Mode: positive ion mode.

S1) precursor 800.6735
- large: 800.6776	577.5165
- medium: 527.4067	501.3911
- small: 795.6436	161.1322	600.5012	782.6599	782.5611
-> The ion is C48H91NNaO6+. This ion alone may not settle the call. RT 579 s.
Peak formulas, by exact mass: 161.1322: C12H17+; 501.3911: C30H54NaO4+; 527.4067: C32H56NaO4+; 782.6599: C48H89NNaO5+ (H2O lost); 800.6776: precursor

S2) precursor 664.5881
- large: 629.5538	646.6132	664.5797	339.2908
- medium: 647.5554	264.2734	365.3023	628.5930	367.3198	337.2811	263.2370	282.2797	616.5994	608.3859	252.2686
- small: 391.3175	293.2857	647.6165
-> Lipid: DG 38:3 (C41H74O5, [M+NH4]+). RT 492 s.
Peak formulas, by exact mass: 252.2686: C17H34N+; 263.2370: C18H31O+; 282.2797: C18H36NO+; 339.2908: C21H39O3+; 367.3198: C23H43O3+; 664.5797: precursor

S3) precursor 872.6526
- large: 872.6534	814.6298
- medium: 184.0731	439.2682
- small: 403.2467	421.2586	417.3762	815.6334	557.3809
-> [M+H]+ of PC O-44:8, C52H90NO7P (rule-based lipid annotation). RT 439 s.
Peak formulas, by exact mass: 184.0731: C5H15NO4P+; 872.6534: precursor

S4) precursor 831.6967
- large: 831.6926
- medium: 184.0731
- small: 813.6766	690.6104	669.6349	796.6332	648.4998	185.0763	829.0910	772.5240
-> Likely formula C47H95N2O7P ([M+H]+, ion C47H96N2O7P+). RT 484 s.
Peak formulas, by exact mass: 184.0731: C5H15NO4P+; 648.4998: C35H71NO7P+ (C12H25N lost); 831.6926: precursor

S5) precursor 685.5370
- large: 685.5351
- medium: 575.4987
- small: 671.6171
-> Best ion formula, uncertain: C41H74NaO6+. RT 513 s.
Peak formulas, by exact mass: 575.4987: C35H68NaO4+ (C6H6O2 lost); 685.5351: precursor

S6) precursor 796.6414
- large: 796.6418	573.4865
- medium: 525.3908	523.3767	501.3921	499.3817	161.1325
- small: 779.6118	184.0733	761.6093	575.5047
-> Best ion formula, uncertain: C50H86NO6+. RT 546 s.
Peak formulas, by exact mass: 161.1325: C12H17+; 501.3921: C32H53O4+; 523.3767: C34H51O4+; 573.4865: C37H65O4+; 761.6093: C50H81O5+ (H2O + NH3 lost); 796.6418: precursor

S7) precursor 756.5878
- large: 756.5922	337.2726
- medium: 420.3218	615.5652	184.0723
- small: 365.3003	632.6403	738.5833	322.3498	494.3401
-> The ion is C43H83NO7P+. Class: Glycerophospholipids. RT 472 s.
Peak formulas, by exact mass: 184.0723: C9H12O4+•; 337.2726: C21H37O3+; 420.3218: C22H47NO4P+; 738.5833: C43H81NO6P+ (H2O lost); 756.5922: precursor

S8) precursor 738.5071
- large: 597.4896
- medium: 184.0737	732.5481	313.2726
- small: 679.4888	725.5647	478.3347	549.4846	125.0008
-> The ion is C41H73NO8P+. RT 360 s.
Peak formulas, by exact mass: 184.0737: C5H15NO4P+; 313.2726: C19H37O3+; 597.4896: C39H65O4+ (C2H8NO4P lost)

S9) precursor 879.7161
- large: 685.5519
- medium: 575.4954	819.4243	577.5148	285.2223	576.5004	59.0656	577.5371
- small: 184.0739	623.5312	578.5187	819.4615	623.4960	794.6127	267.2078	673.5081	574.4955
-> The ion is C55H95N2O6+. This ion alone may not settle the call. RT 567 s.
Peak formulas, by exact mass: 285.2223: C20H29O+; 575.4954: C39H63N2O+; 576.5004: C36H66NO4+; 577.5148: C32H69N2O6+; 577.5371: C41H69O+; 685.5519: C42H73N2O5+ (C13H22O lost)

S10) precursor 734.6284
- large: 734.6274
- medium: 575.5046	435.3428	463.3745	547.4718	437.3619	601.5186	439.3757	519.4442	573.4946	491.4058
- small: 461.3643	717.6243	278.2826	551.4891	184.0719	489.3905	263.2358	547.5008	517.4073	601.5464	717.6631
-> The ion is C45H84NO6+. RT 541 s.
Peak formulas, by exact mass: 263.2358: C18H31O+; 437.3619: C27H49O4+; 461.3643: C29H49O4+; 547.4718: C35H63O4+ (C10H21NO2 lost); 575.5046: C37H67O4+ (C8H17NO2 lost); 601.5186: C39H69O4+ (C6H15NO2 lost); 717.6243: C45H83NO5+•; 734.6274: precursor

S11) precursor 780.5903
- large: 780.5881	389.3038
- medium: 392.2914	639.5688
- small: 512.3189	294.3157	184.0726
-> The ion is C45H83NO7P+. Class: Glycerophospholipids. RT 460 s.
Peak formulas, by exact mass: 184.0726: C5H15NO4P+; 294.3157: C20H40N+; 389.3038: C25H41O3+; 392.2914: C20H43NO4P+; 639.5688: C43H75O3+ (C2H8NO4P lost); 780.5881: precursor

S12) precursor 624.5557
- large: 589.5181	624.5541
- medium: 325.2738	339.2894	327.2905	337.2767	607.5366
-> [M+NH4]+ of DG 35:2, C38H70O5 (rule-based lipid annotation). Only the total of carbons and double bonds is known. RT 471 s.
Peak formulas, by exact mass: 325.2738: C20H37O3+; 327.2905: C20H39O3+; 337.2767: C24H35N+•; 339.2894: C21H39O3+; 589.5181: C38H69O4+ (H2O + NH3 lost); 624.5541: precursor

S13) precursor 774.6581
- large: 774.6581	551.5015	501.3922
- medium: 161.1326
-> Likely formula C48H84O6 ([M+NH4]+, ion C48H88NO6+). Class: Glycerolipids. RT 573 s.
Peak formulas, by exact mass: 161.1326: C12H17+; 501.3922: C32H53O4+; 551.5015: C35H67O4+; 774.6581: precursor
Ranked candidates for C48H84O6 [M+NH4]+: CCCCCCCCCCCCCCCC(=O)OCC(COC(=O)CCCCCCCCCCCCCCC)OC(=O)C(C)c1ccc(CC(C)C)cc1, p=0.30; CCCCCCCCCCCCCCCC(=O)OCC(COC(=O)C(C)c1ccc(CC(C)C)cc1)OC(=O)CCCCCCCCCCCCCCC (in silico), p=0.05; something else, p=0.65

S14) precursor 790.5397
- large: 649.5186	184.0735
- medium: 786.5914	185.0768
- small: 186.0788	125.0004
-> The ion is C45H77NO8P+. Class: Glycerophospholipids. RT 384 s.
Peak formulas, by exact mass: 184.0735: C5H15NO4P+; 649.5186: C43H69O4+ (C2H8NO4P lost)

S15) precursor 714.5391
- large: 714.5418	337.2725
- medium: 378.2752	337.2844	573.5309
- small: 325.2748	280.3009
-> The ion is C40H77NO7P+. RT 418 s.
Peak formulas, by exact mass: 280.3009: C19H38N+; 325.2748: C20H37O3+; 337.2725: C21H37O3+; 378.2752: C19H41NO4P+; 714.5418: precursor

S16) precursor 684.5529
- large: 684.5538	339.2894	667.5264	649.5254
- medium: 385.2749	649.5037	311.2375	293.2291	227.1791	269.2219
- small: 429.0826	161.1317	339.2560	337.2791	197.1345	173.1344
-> Likely formula C43H70O5 ([M+NH4]+, ion C43H74NO5+). Class: Glycerolipids. RT 453 s.
Peak formulas, by exact mass: 161.1317: C12H17+; 227.1791: C17H23+; 311.2375: C22H31O+; 339.2894: C21H39O3+; 385.2749: C25H37O3+; 667.5264: C43H71O5+ (NH3 lost); 684.5538: precursor

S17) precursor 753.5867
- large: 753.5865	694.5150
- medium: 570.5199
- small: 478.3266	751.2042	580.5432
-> Lipid SM 36:1;O2 (C41H83N2O6P, [M+Na]+); chains and positions are not fixed. RT 393 s.
Peak formulas, by exact mass: 478.3266: C22H50NNaO6P+; 570.5199: C36H69NNaO2+ (C5H14NO4P lost); 694.5150: C38H74NNaO6P+ (C3H9N lost); 753.5865: precursor

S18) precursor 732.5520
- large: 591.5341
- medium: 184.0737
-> The ion is C40H79NO8P+. Class: Glycerophospholipids. RT 425 s.
Peak formulas, by exact mass: 184.0737: C5H15NO4P+; 591.5341: C38H71O4+ (C2H8NO4P lost)

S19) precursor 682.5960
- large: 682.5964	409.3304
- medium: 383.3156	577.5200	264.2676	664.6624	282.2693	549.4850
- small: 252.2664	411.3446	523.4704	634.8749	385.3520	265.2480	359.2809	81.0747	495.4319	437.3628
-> The ion is C41H80NO6+. RT 533 s.
Peak formulas, by exact mass: 264.2676: C18H34N+; 359.2809: C20H39O5+; 383.3156: C23H43O4+; 409.3304: C25H45O4+; 523.4704: C33H63O4+ (C8H17NO2 lost); 549.4850: C35H65O4+ (C6H15NO2 lost); 577.5200: C37H69O4+ (C4H11NO2 lost); 682.5964: precursor

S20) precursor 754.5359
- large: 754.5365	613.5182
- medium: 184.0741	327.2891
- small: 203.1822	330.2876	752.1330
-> The ion is C42H77NO8P+. RT 397 s.
Peak formulas, by exact mass: 184.0741: C5H15NO4P+; 327.2891: C20H39O3+; 613.5182: C40H69O4+ (C2H8NO4P lost); 754.5365: precursor

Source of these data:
Study organism: Homo sapiens/Rattus norvegicus
Method: QTOF positive mode
Title: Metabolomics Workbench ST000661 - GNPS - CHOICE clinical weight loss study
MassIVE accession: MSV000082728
